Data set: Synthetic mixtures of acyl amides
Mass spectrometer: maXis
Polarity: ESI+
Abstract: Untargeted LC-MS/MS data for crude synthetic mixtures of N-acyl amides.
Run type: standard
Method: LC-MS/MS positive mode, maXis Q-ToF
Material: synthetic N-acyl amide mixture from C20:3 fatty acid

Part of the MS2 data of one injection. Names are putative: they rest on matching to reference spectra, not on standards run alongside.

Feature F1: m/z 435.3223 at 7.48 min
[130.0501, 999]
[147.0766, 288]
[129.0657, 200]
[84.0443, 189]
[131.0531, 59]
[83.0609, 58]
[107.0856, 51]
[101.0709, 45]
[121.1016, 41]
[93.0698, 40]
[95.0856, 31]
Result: Likely formula C25H42N2O4 ([M+H]+, ion C25H43N2O4+). Class: Carboxylic acids and derivatives.
Assigned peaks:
83.0609 C4H7N2+
84.0443 C4H6NO+
93.0698 C7H9+
101.0709 C4H9N2O+
107.0856 C8H11+
121.1016 C9H13+
129.0657 C5H9N2O2+
130.0501 C5H8NO3+
147.0766 C5H11N2O3+

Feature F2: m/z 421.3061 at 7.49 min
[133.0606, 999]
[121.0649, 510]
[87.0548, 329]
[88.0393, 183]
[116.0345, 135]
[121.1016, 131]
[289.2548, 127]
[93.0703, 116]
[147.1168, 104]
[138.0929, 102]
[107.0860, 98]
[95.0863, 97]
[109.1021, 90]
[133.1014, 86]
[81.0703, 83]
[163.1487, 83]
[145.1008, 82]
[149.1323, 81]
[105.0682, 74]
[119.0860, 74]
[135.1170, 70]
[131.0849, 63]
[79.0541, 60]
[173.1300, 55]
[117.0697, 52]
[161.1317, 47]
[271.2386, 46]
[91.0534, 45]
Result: Likely formula C24H40N2O4 ([M+H]+, ion C24H41N2O4+). Class: Carboxylic acids and derivatives.
Assigned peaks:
79.0541 C6H7+
81.0703 C6H9+
87.0548 C3H7N2O+
88.0393 C3H6NO2+
91.0534 C7H7+
93.0703 C7H9+
95.0863 C7H11+
107.0860 C8H11+
109.1021 C8H13+
116.0345 C4H6NO3+
117.0697 C9H9+
119.0860 C9H11+
121.0649 C8H9O+
121.1016 C9H13+
131.0849 C10H11+
133.0606 C4H9N2O3+
133.1014 C10H13+
135.1170 C10H15+
145.1008 C11H13+
147.1168 C11H15+
149.1323 C11H17+
161.1317 C12H17+
163.1487 C12H19+
271.2386 C15H31N2O2+

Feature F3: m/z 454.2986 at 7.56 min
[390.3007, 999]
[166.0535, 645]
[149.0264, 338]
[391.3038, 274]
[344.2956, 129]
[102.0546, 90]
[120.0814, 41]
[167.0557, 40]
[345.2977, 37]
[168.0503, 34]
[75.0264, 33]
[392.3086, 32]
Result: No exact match. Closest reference: FA 20:3 amide of methionine ([M+H]+ 438.3036), shifted by +15.9949 (+O). Ion C25H44NO4S+, neutral C25H43NO4S. The scaffold is a hypothesis.
Assigned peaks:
102.0546 C4H8NO2+
149.0264 C5H9O3S+
166.0535 C5H12NO3S+
344.2956 C23H38NO+
390.3007 C24H40NO3+ (loss of CH4OS)

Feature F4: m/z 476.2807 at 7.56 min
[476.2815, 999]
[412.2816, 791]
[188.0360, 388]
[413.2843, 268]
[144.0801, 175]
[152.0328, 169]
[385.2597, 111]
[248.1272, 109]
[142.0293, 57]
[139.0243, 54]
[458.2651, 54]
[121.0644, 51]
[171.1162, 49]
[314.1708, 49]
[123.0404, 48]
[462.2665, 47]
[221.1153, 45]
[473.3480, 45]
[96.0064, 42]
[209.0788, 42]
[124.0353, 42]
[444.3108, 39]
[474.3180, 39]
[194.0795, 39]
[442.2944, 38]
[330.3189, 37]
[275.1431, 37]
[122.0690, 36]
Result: Likely formula C25H43NO4S ([M+Na]+, ion C25H43NNaO4S+).
Assigned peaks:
96.0064 C2H3NNaO2+
121.0644 C8H9O+
152.0328 C5H7NNaO3+
171.1162 C13H15+
188.0360 C5H11NNaO3S+
194.0795 C8H13NNaO3+
209.0788 C9H14NaO4+
221.1153 C11H18NaO3+
385.2597 C22H36NNaO3+•
412.2816 C24H39NNaO3+ (loss of CH4OS)
442.2944 C25H41NNaO4+ (loss of H2S)
462.2665 C24H41NNaO4S+ (loss of CH2)
476.2815 C25H43NNaO4S+ (precursor)

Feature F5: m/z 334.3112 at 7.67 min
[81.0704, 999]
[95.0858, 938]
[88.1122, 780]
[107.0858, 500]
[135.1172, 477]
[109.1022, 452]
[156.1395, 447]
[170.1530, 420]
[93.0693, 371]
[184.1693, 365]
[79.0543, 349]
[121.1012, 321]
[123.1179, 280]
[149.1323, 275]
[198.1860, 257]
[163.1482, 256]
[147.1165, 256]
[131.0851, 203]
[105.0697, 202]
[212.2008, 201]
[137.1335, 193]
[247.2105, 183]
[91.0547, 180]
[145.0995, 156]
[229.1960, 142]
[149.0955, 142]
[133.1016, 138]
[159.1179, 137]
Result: The ion is C22H40NO+.
Assigned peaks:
79.0543 C6H7+
81.0704 C6H9+
88.1122 C5H14N+
91.0547 C7H7+
93.0693 C7H9+
95.0858 C7H11+
105.0697 C8H9+
107.0858 C8H11+
109.1022 C8H13+
121.1012 C9H13+
123.1179 C9H15+
131.0851 C10H11+
133.1016 C10H13+
135.1172 C10H15+
137.1335 C10H17+
147.1165 C11H15+
149.0955 C10H13O+
149.1323 C11H17+
159.1179 C12H15+
163.1482 C12H19+
184.1693 C11H22NO+
198.1860 C12H24NO+
212.2008 C13H26NO+

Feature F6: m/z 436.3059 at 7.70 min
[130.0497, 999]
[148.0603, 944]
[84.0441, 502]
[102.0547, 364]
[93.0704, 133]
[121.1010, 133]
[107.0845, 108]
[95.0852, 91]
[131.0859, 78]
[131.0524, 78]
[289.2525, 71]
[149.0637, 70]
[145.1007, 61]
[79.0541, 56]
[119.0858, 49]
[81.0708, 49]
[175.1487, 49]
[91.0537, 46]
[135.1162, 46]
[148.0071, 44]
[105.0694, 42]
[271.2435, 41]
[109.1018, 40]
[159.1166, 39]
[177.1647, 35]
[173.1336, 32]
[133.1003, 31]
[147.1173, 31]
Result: Likely formula C25H41NO5 ([M+H]+, ion C25H42NO5+). Class: Carboxylic acids and derivatives.
Assigned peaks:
79.0541 C6H7+
81.0708 C6H9+
84.0441 C4H6NO+
91.0537 C7H7+
93.0704 C7H9+
95.0852 C7H11+
102.0547 C4H8NO2+
105.0694 C8H9+
109.1018 C8H13+
119.0858 C9H11+
121.1010 C9H13+
130.0497 C5H8NO3+
131.0859 C10H11+
135.1162 C10H15+
145.1007 C11H13+
148.0603 C5H10NO4+
175.1487 C13H19+
289.2525 C20H33O+

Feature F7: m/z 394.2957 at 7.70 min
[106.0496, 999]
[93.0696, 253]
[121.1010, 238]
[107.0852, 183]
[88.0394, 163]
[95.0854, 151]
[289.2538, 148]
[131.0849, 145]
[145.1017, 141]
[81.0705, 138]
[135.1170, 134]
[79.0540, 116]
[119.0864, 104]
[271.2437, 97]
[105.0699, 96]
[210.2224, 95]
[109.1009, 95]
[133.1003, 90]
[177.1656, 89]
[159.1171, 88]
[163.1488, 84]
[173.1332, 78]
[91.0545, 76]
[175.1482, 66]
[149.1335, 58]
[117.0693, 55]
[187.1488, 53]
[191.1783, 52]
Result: The ion is C23H40NO4+. Class: Carboxylic acids and derivatives.
Assigned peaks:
79.0540 C6H7+
81.0705 C6H9+
88.0394 C3H6NO2+
91.0545 C7H7+
93.0696 C7H9+
95.0854 C7H11+
105.0699 C8H9+
106.0496 C3H8NO3+
107.0852 C8H11+
109.1009 C8H13+
117.0693 C9H9+
119.0864 C9H11+
121.1010 C9H13+
131.0849 C10H11+
135.1170 C10H15+
145.1017 C11H13+
149.1335 C11H17+
159.1171 C12H15+
163.1488 C12H19+
173.1332 C13H17+
175.1482 C13H19+
187.1488 C14H19+
210.2224 C14H28N+
289.2538 C20H33O+

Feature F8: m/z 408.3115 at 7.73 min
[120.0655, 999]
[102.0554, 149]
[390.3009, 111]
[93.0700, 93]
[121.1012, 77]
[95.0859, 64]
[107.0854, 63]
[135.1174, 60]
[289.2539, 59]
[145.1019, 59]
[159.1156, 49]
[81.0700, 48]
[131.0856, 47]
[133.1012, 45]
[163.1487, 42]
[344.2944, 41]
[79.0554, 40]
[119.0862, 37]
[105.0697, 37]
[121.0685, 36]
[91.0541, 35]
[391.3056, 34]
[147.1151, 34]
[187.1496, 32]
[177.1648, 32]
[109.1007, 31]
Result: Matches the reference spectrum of FA 20:3 amide of threonine: C24H41NO4, ion [M+H]+.
Assigned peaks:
81.0700 C6H9+
91.0541 C7H7+
93.0700 C7H9+
95.0859 C7H11+
102.0554 C4H8NO2+
105.0697 C8H9+
107.0854 C8H11+
109.1007 C8H13+
119.0862 C9H11+
120.0655 C4H10NO3+
121.1012 C9H13+
131.0856 C10H11+
133.1012 C10H13+
135.1174 C10H15+
145.1019 C11H13+
163.1487 C12H19+
177.1648 C13H21+
289.2539 C20H33O+
390.3009 C24H40NO3+ (loss of H2O)

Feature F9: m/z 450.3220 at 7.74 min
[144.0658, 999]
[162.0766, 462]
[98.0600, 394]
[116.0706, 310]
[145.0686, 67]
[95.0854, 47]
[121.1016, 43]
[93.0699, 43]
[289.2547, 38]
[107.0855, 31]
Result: C26H43NO5, seen as [M+H]+: FA 20:3 amide of aminoadipate.
Assigned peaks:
93.0699 C7H9+
95.0854 C7H11+
98.0600 C5H8NO+
107.0855 C8H11+
116.0706 C5H10NO2+
121.1016 C9H13+
162.0766 C6H12NO4+

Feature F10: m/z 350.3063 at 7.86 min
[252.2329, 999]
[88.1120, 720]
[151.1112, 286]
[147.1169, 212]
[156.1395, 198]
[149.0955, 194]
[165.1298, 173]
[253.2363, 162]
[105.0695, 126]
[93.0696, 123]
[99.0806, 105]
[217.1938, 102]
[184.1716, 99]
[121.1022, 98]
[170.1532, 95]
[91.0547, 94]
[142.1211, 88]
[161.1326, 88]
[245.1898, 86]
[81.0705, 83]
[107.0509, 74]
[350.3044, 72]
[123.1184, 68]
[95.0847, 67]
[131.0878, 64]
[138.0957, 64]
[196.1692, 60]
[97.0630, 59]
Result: The ion is C22H40NO2+.
Ranked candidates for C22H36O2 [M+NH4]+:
11% Ganaxolone, CC(=O)C1CCC2C3CCC4CC(C)(O)CCC4(C)C3CCC12C
89% other
Assigned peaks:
81.0705 C6H9+
88.1120 C5H14N+
91.0547 C7H7+
93.0696 C7H9+
95.0847 C7H11+
99.0806 C6H11O+
105.0695 C8H9+
121.1022 C9H13+
147.1169 C11H15+
149.0955 C10H13O+
151.1112 C10H15O+
161.1326 C12H17+
170.1532 C10H20NO+
196.1692 C12H22NO+
252.2329 C16H30NO+ (loss of C6H10O)
350.3044 C22H40NO2+ (precursor)

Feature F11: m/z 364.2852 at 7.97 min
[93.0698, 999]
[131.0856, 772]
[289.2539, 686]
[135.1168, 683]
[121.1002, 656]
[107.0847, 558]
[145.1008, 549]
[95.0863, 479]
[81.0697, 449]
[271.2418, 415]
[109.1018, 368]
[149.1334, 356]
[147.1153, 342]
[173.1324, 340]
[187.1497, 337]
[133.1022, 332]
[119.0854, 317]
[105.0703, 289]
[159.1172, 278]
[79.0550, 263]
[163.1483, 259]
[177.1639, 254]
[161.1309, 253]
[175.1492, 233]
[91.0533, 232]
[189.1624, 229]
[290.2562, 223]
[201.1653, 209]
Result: The ion is C22H38NO3+.
Assigned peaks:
79.0550 C6H7+
81.0697 C6H9+
93.0698 C7H9+
95.0863 C7H11+
105.0703 C8H9+
107.0847 C8H11+
109.1018 C8H13+
119.0854 C9H11+
131.0856 C10H11+
133.1022 C10H13+
135.1168 C10H15+
145.1008 C11H13+
149.1334 C11H17+
159.1172 C12H15+
163.1483 C12H19+
173.1324 C13H17+
175.1492 C13H19+
177.1639 C13H21+
271.2418 C20H31+ (loss of C2H7NO3)
289.2539 C20H33O+ (loss of C2H5NO2)

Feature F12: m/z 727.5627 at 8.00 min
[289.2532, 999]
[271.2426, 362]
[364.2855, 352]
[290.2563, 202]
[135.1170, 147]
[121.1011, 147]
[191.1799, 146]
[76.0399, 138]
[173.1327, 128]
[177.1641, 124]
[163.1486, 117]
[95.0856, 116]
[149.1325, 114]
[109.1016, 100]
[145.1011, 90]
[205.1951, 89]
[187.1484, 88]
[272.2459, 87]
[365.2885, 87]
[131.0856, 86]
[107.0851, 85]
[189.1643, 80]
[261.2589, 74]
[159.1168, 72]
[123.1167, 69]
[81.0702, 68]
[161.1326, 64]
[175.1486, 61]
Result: The ion is C44H75N2O6+.
Assigned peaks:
76.0399 C2H6NO2+
81.0702 C6H9+
95.0856 C7H11+
107.0851 C8H11+
109.1016 C8H13+
121.1011 C9H13+
123.1167 C9H15+
131.0856 C10H11+
135.1170 C10H15+
145.1011 C11H13+
149.1325 C11H17+
159.1168 C12H15+
161.1326 C12H17+
163.1486 C12H19+
173.1327 C13H17+
175.1486 C13H19+
177.1641 C13H21+
187.1484 C14H19+
189.1643 C14H21+
191.1799 C14H23+
205.1951 C15H25+
261.2589 C19H33+
271.2426 C20H31+
289.2532 C20H33O+
364.2855 C22H38NO3+
